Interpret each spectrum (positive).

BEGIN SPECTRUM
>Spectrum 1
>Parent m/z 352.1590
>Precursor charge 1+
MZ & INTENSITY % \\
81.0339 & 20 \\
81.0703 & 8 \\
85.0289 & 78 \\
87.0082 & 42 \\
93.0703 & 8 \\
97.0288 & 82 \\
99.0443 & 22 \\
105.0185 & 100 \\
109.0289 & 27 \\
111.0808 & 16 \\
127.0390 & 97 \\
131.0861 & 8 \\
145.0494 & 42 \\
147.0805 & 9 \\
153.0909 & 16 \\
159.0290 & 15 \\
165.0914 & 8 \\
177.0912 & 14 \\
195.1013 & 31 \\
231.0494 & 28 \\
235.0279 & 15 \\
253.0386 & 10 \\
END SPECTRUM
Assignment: Ion C14H26NO9+, likely [M+NH4]+ of C14H22O9; structure open. (p = 0.98). It comes off at 193 s.
Fragment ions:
81.0339: C5H5O+
81.0703: C6H9+
85.0289: C4H5O2+
87.0082: C3H3O3+
93.0703: C7H9+
97.0288: C5H5O2+
99.0443: C5H7O2+
105.0185: C3H5O4+
109.0289: C6H5O2+
111.0808: C7H11O+
127.0390: C6H7O3+
131.0861: C10H11+
145.0494: C6H9O4+
147.0805: C10H11O+
153.0909: C9H13O2+
159.0290: C6H7O5+
165.0914: C10H13O2+
177.0912: C11H13O2+
195.1013: C11H15O3+

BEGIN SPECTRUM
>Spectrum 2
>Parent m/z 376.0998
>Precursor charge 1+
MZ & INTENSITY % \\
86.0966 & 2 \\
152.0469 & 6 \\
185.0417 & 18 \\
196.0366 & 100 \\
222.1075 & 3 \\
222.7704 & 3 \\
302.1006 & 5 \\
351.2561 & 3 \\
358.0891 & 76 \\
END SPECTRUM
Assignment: Tentative composition C16H19NNaO8+. (p = 0.60). It comes off at 143 s.
Structure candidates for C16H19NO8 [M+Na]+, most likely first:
O=C(O)C(O)c1cn(C2OC(CO)C(O)C(O)C2O)c2ccccc12 (in silico), p=16%
not listed, p=84%
Fragment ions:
152.0469: C9H7NNa+
185.0417: C6H10NaO5+
196.0366: C10H7NNaO2+
302.1006: C14H17NNaO5+ (C2H2O3 lost)
358.0891: C16H17NNaO7+ (H2O lost)

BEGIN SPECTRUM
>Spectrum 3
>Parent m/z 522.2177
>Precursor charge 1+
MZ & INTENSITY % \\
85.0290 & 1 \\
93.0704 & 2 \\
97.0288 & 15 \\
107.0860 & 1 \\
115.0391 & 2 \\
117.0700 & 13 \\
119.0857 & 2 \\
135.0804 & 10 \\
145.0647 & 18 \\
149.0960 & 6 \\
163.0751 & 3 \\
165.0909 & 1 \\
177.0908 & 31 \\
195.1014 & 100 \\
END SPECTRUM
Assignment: Ion C22H36NO13+, likely [M+NH4]+ of C22H32O13; structure open. (p = 0.98). It comes off at 194 s.
Fragment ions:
97.0288: C5H5O2+
117.0700: C9H9+
135.0804: C9H11O+
145.0647: C10H9O+
149.0960: C10H13O+
177.0908: C11H13O2+
195.1014: C11H15O3+

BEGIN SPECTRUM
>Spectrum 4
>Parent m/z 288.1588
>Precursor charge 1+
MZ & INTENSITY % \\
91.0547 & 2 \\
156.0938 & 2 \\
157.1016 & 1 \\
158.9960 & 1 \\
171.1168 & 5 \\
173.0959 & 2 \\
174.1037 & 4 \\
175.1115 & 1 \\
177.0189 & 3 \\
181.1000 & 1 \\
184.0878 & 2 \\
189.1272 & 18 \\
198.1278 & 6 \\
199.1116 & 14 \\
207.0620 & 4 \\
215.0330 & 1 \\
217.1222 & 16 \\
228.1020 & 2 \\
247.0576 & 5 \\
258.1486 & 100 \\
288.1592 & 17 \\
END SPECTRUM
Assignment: The ion is C17H22NO3+. (p = 0.92). It comes off at 177 s.
Fragment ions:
171.1168: C13H15+
189.1272: C13H17O+ (C4H5NO2 lost)
198.1278: C14H16N+ (C3H6O3 lost)
199.1116: C14H15O+ (C3H7NO2 lost)
217.1222: C14H17O2+ (C3H5NO lost)
258.1486: C16H20NO2+ (CH2O lost)
288.1592: C17H22NO3+ precursor

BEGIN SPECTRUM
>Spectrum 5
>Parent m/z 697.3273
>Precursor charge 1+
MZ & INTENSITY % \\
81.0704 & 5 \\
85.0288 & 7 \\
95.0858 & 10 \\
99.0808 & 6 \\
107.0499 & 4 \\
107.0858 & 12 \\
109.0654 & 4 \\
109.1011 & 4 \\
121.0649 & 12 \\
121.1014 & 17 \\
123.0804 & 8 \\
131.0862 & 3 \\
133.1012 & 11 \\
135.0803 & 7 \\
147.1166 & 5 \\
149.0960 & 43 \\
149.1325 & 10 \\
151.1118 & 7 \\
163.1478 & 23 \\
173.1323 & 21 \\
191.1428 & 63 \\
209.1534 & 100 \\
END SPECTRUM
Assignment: Tentative composition C31H53O17+. (p = 0.78). It comes off at 179 s.
Fragment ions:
81.0704: C6H9+
85.0288: C4H5O2+
95.0858: C7H11+
99.0808: C6H11O+
107.0858: C8H11+
109.0654: C7H9O+
109.1011: C8H13+
121.0649: C8H9O+
121.1014: C9H13+
123.0804: C8H11O+
133.1012: C10H13+
135.0803: C9H11O+
147.1166: C11H15+
149.0960: C10H13O+
149.1325: C11H17+
151.1118: C10H15O+
163.1478: C12H19+
173.1323: C13H17+
191.1428: C13H19O+
209.1534: C13H21O2+

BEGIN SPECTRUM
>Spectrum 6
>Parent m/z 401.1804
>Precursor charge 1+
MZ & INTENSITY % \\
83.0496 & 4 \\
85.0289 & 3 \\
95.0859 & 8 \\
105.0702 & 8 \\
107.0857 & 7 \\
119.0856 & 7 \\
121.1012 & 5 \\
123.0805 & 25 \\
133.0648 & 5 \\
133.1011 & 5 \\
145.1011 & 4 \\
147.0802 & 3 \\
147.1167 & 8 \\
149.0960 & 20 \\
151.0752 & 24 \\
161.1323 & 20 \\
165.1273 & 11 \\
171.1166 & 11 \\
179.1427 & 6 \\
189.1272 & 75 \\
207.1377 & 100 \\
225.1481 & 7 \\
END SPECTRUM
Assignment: Ion C19H29O9+, likely [M+H]+ of C19H28O9; structure open. (p = 0.80). It comes off at 185 s.
Fragment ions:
95.0859: C7H11+
105.0702: C8H9+
107.0857: C8H11+
119.0856: C9H11+
121.1012: C9H13+
123.0805: C8H11O+
133.0648: C9H9O+
133.1011: C10H13+
145.1011: C11H13+
147.1167: C11H15+
149.0960: C10H13O+
151.0752: C9H11O2+
161.1323: C12H17+
165.1273: C11H17O+
171.1166: C13H15+
179.1427: C12H19O+
189.1272: C13H17O+
207.1377: C13H19O2+
225.1481: C13H21O3+

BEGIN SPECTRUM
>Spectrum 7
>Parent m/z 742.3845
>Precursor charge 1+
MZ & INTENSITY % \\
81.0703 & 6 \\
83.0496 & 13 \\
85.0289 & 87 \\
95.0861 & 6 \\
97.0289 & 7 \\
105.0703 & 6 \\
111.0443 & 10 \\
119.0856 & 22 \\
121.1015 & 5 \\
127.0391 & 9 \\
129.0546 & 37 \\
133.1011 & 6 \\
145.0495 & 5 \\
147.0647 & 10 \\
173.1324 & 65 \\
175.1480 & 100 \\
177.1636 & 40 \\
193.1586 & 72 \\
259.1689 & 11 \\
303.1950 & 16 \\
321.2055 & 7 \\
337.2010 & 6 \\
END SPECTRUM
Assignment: Ion C33H60NO17+, likely [M+NH4]+ of C33H56O17; structure open. (p = 0.94). It comes off at 173 s.
Fragment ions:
81.0703: C6H9+
83.0496: C5H7O+
85.0289: C4H5O2+
95.0861: C7H11+
97.0289: C5H5O2+
105.0703: C8H9+
111.0443: C6H7O2+
119.0856: C9H11+
121.1015: C9H13+
127.0391: C6H7O3+
129.0546: C6H9O3+
133.1011: C10H13+
145.0495: C6H9O4+
147.0647: C6H11O4+
173.1324: C13H17+
175.1480: C13H19+
177.1636: C13H21+
193.1586: C13H21O+
259.1689: C17H23O2+
303.1950: C19H27O3+
321.2055: C19H29O4+
337.2010: C19H29O5+

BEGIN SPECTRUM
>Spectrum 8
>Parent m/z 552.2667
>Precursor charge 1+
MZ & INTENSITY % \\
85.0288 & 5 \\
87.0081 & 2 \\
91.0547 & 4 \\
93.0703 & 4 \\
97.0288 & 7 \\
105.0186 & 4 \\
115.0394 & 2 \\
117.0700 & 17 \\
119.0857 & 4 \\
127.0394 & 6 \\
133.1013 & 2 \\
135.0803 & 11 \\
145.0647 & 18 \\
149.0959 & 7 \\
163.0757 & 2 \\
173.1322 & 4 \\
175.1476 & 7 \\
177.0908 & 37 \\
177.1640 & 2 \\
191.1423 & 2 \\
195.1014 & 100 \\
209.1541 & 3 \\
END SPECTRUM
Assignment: Ion C24H42NO13+, likely [M+NH4]+ of C24H38O13; structure open. (p = 0.90). It comes off at 188 s.
Fragment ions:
85.0288: C4H5O2+
91.0547: C7H7+
97.0288: C5H5O2+
117.0700: C9H9+
119.0857: C9H11+
127.0394: C6H7O3+
135.0803: C9H11O+
145.0647: C10H9O+
149.0959: C10H13O+
175.1476: C13H19+
177.0908: C11H13O2+
195.1014: C11H15O3+

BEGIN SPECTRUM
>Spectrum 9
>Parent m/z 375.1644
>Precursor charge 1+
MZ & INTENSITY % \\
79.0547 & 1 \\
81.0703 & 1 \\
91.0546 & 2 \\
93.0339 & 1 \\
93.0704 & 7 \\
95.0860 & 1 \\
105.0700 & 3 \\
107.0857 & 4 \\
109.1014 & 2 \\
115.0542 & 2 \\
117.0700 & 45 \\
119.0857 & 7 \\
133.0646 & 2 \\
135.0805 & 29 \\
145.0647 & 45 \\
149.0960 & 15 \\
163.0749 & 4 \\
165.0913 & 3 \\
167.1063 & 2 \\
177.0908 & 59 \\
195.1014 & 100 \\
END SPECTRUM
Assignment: Ion C17H27O9+, likely [M+H]+ of C17H26O9; structure open. (p = 0.84). It comes off at 191 s.
Fragment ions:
93.0704: C7H9+
117.0700: C9H9+
119.0857: C9H11+
135.0805: C9H11O+
145.0647: C10H9O+
149.0960: C10H13O+
177.0908: C11H13O2+
195.1014: C11H15O3+

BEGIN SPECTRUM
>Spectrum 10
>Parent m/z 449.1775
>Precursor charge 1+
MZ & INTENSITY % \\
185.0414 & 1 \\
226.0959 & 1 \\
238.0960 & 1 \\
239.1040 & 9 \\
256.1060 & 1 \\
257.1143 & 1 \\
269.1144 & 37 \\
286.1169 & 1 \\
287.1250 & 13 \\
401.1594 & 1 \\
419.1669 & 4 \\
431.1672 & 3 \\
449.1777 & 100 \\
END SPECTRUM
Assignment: Ion C21H30NaO9+, likely [M+Na]+ of C21H30O9; structure open. (p = 0.98). It comes off at 188 s.
Fragment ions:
239.1040: C14H16NaO2+
269.1144: C15H18NaO3+
287.1250: C15H20NaO4+
419.1669: C20H28NaO8+ (CH2O lost)
431.1672: C21H28NaO8+ (H2O lost)
449.1777: C21H30NaO9+ precursor

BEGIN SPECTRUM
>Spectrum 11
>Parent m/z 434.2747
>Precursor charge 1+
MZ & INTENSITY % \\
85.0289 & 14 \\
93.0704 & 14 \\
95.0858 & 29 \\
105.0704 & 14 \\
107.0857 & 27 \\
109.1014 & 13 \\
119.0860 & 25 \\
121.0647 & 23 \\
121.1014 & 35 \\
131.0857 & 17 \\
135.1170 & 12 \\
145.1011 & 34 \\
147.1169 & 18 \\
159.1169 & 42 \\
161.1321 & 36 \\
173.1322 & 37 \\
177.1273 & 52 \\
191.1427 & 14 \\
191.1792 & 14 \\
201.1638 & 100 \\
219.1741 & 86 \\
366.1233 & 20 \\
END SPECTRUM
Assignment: Ion C21H40NO8+, likely [M+NH4]+ of C21H36O8; structure open. (p = 0.96). It comes off at 178 s.
Fragment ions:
85.0289: C4H5O2+
93.0704: C7H9+
95.0858: C7H11+
105.0704: C8H9+
107.0857: C8H11+
109.1014: C8H13+
119.0860: C9H11+
121.0647: C8H9O+
121.1014: C9H13+
131.0857: C10H11+
135.1170: C10H15+
145.1011: C11H13+
147.1169: C11H15+
159.1169: C12H15+
161.1321: C12H17+
173.1322: C13H17+
177.1273: C12H17O+
191.1427: C13H19O+
191.1792: C14H23+
201.1638: C15H21+
219.1741: C15H23O+

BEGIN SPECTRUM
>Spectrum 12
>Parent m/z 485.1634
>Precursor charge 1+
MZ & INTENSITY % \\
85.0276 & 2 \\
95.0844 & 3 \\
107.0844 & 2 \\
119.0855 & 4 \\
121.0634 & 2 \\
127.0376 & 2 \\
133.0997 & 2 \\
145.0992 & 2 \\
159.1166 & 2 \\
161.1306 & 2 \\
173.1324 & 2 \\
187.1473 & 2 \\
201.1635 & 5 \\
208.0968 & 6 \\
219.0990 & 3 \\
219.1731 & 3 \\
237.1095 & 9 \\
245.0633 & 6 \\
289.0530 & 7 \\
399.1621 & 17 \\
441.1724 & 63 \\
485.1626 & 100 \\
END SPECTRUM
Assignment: Ion C20H30NaO12+, likely [M+Na]+ of C20H30O12; structure open. (p = 0.92). It comes off at 204 s.
Fragment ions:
119.0855: C9H11+
201.1635: C15H21+
219.0990: C11H16NaO3+
219.1731: C13H24NaO+
237.1095: C11H18NaO4+
245.0633: C8H14NaO7+
289.0530: C9H14NaO9+
399.1621: C17H28NaO9+ (C3H2O3 lost)
441.1724: C19H30NaO10+ (CO2 lost)
485.1626: C20H30NaO12+ precursor

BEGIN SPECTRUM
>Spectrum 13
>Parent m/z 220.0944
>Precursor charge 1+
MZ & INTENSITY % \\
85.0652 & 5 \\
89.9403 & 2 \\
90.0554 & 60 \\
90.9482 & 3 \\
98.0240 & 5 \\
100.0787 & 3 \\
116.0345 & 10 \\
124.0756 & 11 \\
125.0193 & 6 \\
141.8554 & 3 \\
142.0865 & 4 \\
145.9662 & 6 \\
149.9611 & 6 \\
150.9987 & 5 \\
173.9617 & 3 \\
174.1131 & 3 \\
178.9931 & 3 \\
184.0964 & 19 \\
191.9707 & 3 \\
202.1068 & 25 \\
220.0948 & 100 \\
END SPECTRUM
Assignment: The ion is C10H15NNaO3+. Another ion of the same compound would help confirm this. (p = 0.96). It comes off at 107 s.
Fragment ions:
85.0652: C5H9O+
90.0554: C3H8NO2+
98.0240: C4H4NO2+
116.0345: C4H6NO3+
124.0756: C7H10NO+ (C3H5NaO2 lost)
142.0865: C7H12NO2+ (C3H3NaO lost)
184.0964: C9H14NO3+ (CHNa lost)
220.0948: C10H15NNaO3+ precursor

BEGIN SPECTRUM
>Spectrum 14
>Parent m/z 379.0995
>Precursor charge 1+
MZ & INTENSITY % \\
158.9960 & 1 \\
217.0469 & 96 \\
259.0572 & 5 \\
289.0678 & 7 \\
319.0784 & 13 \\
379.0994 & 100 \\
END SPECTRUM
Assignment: Ion C16H20NaO9+, likely [M+Na]+ of C16H20O9; structure open. (p = 0.97). It comes off at 162 s.
Structure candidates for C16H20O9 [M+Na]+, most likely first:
Gentiopicroside, C=CC1C2=CCOC(=O)C2=COC1OC1OC(CO)C(O)C(O)C1O, p=13%
CCC(=O)c1ccc(O)c(C(=O)OCC2OC(O)C(O)C(O)C2O)c1, p=3%
HY-N2723, COc1cc(C=CC(=O)OCC2OC(O)C(O)C(O)C2O)ccc1O, p=3%
not listed, p=81%
Fragment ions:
217.0469: C10H10NaO4+
259.0572: C12H12NaO5+
289.0678: C13H14NaO6+ (C3H6O3 lost)
319.0784: C14H16NaO7+ (C2H4O2 lost)
379.0994: C16H20NaO9+ precursor

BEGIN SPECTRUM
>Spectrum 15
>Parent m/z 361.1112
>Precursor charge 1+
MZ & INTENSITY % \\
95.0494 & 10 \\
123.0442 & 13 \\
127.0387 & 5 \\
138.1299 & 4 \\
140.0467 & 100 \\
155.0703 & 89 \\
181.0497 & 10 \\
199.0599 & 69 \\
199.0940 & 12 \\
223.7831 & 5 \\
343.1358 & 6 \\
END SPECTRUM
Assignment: Ion C15H21O10+, likely [M+H]+ of C15H20O10; structure open. Class: Tannins. (p = 0.99). It comes off at 147 s.
Structure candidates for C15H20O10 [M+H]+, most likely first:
Benzoic acid + 1O, 2MeO, O-Hex, COc1cc(C(=O)OC2OC(CO)C(O)C(O)C2O)cc(OC)c1O, p=29%
Glucosyringic acid, COc1cc(C(=O)O)cc(OC)c1OC1OC(CO)C(O)C(O)C1O, p=13%
not listed, p=58%
Fragment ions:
95.0494: C6H7O+
123.0442: C7H7O2+
127.0387: C6H7O3+
140.0467: C7H8O3+•
155.0703: C8H11O3+
181.0497: C9H9O4+
199.0599: C9H11O5+

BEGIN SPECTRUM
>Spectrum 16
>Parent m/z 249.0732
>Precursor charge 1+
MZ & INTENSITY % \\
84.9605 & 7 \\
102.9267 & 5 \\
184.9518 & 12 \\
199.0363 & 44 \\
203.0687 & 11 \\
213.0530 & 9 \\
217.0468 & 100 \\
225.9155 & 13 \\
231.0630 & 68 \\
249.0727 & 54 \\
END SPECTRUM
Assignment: Ion C11H14NaO5+, likely [M+Na]+ of C11H14O5; structure open. Class: Prenol lipids. (p = 0.98). It comes off at 143 s.
Structure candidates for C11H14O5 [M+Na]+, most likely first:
Genipin, COC(=O)C1=COC(O)C2C(CO)=CCC12, p=37%
not listed, p=63%
Fragment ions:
203.0687: C10H12NaO3+ (CH2O2 lost)
217.0468: C10H10NaO4+ (CH4O lost)
231.0630: C11H12NaO4+ (H2O lost)
249.0727: C11H14NaO5+ precursor

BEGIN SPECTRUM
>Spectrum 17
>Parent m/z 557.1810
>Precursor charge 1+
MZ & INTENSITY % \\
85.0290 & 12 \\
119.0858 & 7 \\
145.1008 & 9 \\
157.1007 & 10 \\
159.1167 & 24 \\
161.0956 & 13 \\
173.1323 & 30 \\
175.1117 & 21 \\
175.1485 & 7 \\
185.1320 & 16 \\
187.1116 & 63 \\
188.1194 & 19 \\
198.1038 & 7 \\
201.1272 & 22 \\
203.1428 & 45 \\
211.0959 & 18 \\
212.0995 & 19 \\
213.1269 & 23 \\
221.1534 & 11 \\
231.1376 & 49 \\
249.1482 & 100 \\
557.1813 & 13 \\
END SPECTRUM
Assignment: Precursor ion composition C23H23F2N10O5+; no structure assigned. It comes off at 190 s.
Fragment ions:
85.0290: C4H5O2+
119.0858: C9H11+
145.1008: C11H13+
159.1167: C12H15+
173.1323: C13H17+
175.1117: C12H15O+
175.1485: C13H19+
203.1428: C14H19O+
557.1813: C23H23F2N10O5+ precursor

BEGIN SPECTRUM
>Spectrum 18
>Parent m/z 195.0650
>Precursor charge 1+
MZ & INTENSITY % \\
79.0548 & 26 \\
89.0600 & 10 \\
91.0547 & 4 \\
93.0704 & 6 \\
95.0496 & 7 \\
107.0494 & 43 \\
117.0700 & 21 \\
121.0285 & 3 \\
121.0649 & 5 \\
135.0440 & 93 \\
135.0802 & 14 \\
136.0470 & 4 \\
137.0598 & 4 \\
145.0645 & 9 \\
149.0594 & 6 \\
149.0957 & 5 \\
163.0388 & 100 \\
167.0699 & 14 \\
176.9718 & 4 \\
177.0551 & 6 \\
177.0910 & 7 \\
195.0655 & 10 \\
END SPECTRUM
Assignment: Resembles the [M+H-H2O]+ spectrum of Sinapyl alcohol (COc1cc(C=CCO)cc(OC)c1O, m/z 193.0859); the precursor differs by +O -CH2. Ion formula C10H11O4+. Treat the relationship as a lead only. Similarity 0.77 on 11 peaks. It comes off at 85 s.
Fragment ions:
79.0548: C6H7+
91.0547: C7H7+
93.0704: C7H9+
95.0496: C6H7O+
107.0494: C7H7O+ (C3H4O3 lost)
121.0285: C7H5O2+ (C3H6O2 lost)
121.0649: C8H9O+ (C2H2O3 lost)
135.0440: C8H7O2+ (C2H4O2 lost)
137.0598: C8H9O2+ (C2H2O2 lost)
149.0594: C9H9O2+ (CH2O2 lost)
163.0388: C9H7O3+ (CH4O lost)
167.0699: C9H11O3+ (CO lost)
195.0655: C10H11O4+ precursor

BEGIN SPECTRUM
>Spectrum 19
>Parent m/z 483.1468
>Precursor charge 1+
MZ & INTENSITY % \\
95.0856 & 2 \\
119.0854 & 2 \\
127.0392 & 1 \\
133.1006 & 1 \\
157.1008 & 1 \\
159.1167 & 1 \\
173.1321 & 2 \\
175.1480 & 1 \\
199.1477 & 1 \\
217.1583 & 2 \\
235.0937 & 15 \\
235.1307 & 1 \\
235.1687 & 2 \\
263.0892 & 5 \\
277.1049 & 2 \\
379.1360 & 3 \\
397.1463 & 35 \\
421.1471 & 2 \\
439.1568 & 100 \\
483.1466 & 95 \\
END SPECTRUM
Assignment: Ion C20H28NaO12+, likely [M+Na]+ of C20H28O12; structure open. (p = 0.97). It comes off at 206 s.
Fragment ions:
235.0937: C11H16NaO4+
263.0892: C12H16NaO5+
397.1463: C17H26NaO9+ (C3H2O3 lost)
439.1568: C19H28NaO10+ (CO2 lost)
483.1466: C20H28NaO12+ precursor

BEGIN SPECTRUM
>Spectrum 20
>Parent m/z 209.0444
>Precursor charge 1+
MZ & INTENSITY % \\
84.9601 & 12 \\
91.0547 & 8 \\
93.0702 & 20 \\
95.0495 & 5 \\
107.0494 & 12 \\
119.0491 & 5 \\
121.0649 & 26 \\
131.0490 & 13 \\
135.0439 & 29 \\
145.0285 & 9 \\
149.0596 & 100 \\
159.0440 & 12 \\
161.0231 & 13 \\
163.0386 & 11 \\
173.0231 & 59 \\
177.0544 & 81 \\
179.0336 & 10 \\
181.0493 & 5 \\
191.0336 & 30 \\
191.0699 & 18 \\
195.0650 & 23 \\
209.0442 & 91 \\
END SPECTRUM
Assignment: The ion is C10H9O5+. (p = 0.99). It comes off at 62 s.
Fragment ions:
91.0547: C7H7+
93.0702: C7H9+
95.0495: C6H7O+
107.0494: C7H7O+
119.0491: C8H7O+ (C2H2O4 lost)
121.0649: C8H9O+ (C2O4 lost)
131.0490: C9H7O+ (CH2O4 lost)
135.0439: C8H7O2+ (C2H2O3 lost)
145.0285: C9H5O2+ (CH2O2 + H2O lost)
161.0231: C9H5O3+ (CH4O2 lost)
163.0386: C9H7O3+ (CH2O2 lost)
179.0336: C9H7O4+ (CH2O lost)
181.0493: C9H9O4+ (CO lost)
191.0336: C10H7O4+ (H2O lost)
209.0442: C10H9O5+ precursor

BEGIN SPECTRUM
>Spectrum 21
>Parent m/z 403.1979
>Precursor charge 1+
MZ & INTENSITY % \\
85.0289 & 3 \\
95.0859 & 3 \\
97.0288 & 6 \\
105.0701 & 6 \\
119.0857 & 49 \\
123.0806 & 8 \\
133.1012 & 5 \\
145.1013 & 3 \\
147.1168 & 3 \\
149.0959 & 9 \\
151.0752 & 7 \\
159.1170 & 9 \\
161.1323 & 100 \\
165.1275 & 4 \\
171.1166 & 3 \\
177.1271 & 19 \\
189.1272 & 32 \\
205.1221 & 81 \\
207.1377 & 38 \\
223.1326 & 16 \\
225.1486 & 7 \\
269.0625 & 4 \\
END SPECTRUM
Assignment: The ion is C19H31O9+. (p = 0.98). It comes off at 192 s.
Fragment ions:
97.0288: C5H5O2+
105.0701: C8H9+
119.0857: C9H11+
123.0806: C8H11O+
133.1012: C10H13+
149.0959: C10H13O+
151.0752: C9H11O2+
159.1170: C12H15+
161.1323: C12H17+
177.1271: C12H17O+
189.1272: C13H17O+
205.1221: C13H17O2+
207.1377: C13H19O2+
223.1326: C13H19O3+
225.1486: C13H21O3+

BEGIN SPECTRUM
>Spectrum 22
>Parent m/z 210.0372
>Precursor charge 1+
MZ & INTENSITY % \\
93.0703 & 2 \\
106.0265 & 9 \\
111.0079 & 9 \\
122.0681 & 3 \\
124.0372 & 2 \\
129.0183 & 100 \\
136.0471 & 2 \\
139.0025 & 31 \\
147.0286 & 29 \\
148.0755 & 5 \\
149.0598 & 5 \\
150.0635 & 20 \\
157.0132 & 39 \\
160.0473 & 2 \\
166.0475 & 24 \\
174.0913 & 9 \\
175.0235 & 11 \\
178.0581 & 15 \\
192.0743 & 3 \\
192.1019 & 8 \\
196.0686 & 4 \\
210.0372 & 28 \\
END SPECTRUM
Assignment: The ion is C7H9NNaO5+. Class: Carboxylic acids and derivatives. Another ion of the same compound would help confirm this. (p = 0.97). It comes off at 54 s.
Fragment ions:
106.0265: C4H5NNaO+
111.0079: C5H3O3+ (C2H6NNaO2 lost)
129.0183: C5H5O4+ (C2H4NNaO lost)
147.0286: C5H7O5+ (C2H2NNa lost)
157.0132: C6H5O5+ (CH4NNa lost)
166.0475: C6H9NNaO3+ (CO2 lost)
210.0372: C7H9NNaO5+ precursor

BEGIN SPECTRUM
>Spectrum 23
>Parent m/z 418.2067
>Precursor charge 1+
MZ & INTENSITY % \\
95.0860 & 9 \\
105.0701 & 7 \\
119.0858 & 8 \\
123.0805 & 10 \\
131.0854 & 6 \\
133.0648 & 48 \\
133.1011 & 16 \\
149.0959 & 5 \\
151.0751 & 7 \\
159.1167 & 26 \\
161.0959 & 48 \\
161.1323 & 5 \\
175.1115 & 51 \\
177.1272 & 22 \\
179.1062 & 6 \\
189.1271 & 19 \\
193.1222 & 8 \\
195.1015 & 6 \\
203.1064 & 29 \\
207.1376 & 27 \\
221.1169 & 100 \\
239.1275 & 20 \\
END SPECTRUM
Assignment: Ion C19H32NO9+, likely [M+NH4]+ of C19H28O9; structure open. (p = 0.97). It comes off at 189 s.
Fragment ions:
95.0860: C7H11+
105.0701: C8H9+
119.0858: C9H11+
123.0805: C8H11O+
131.0854: C10H11+
133.0648: C9H9O+
133.1011: C10H13+
149.0959: C10H13O+
151.0751: C9H11O2+
159.1167: C12H15+
161.0959: C11H13O+
161.1323: C12H17+
175.1115: C12H15O+
177.1272: C12H17O+
179.1062: C11H15O2+
189.1271: C13H17O+
193.1222: C12H17O2+
195.1015: C11H15O3+
203.1064: C13H15O2+
207.1376: C13H19O2+
221.1169: C13H17O3+
239.1275: C13H19O4+

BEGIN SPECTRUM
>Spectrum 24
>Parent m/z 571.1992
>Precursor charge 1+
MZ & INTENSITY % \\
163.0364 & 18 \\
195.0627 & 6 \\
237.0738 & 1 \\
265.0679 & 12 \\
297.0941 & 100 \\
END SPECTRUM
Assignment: The ion is C24H36NaO14+. (p = 0.93). It comes off at 163 s.
Fragment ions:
163.0364: C7H8NaO3+
195.0627: C8H12NaO4+
265.0679: C11H14NaO6+
297.0941: C12H18NaO7+

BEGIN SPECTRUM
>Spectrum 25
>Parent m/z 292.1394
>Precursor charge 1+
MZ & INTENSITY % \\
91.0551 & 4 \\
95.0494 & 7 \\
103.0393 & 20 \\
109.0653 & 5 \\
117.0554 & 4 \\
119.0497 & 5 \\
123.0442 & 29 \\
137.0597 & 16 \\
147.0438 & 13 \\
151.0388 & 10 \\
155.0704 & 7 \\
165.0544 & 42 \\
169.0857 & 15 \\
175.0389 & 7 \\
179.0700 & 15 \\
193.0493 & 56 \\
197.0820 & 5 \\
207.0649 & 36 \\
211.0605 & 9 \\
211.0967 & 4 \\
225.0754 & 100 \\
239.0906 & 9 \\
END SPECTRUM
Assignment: Ion C12H22NO7+, likely [M+NH4]+ of C12H18O7; structure open. (p = 0.96). It comes off at 163 s.
Structure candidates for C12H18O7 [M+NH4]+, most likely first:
COC(=O)C1C(OC)OC(O)C2C(C)OC(=O)CC12, p=10%
not listed, p=90%
Fragment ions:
91.0551: C7H7+
95.0494: C6H7O+
103.0393: C4H7O3+
109.0653: C7H9O+
119.0497: C8H7O+
123.0442: C7H7O2+
137.0597: C8H9O2+
147.0438: C9H7O2+
151.0388: C8H7O3+
155.0704: C8H11O3+
165.0544: C9H9O3+
169.0857: C9H13O3+
175.0389: C10H7O3+
179.0700: C10H11O3+
193.0493: C10H9O4+ (C2H13NO3 lost)
197.0820: C10H13O4+ (C2H9NO3 lost)
207.0649: C11H11O4+ (CH11NO3 lost)
211.0605: C10H11O5+ (C2H11NO2 lost)
225.0754: C11H13O5+ (CH9NO2 lost)

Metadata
Organism: Stachytarpheta cayennensis
MS platform: Q Exactive
Extract: methanol-water (4:1)
Material: plant
Method: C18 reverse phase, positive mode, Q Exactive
Latitude and longitude as deposited: 21.62 N, 158.01 W
Project: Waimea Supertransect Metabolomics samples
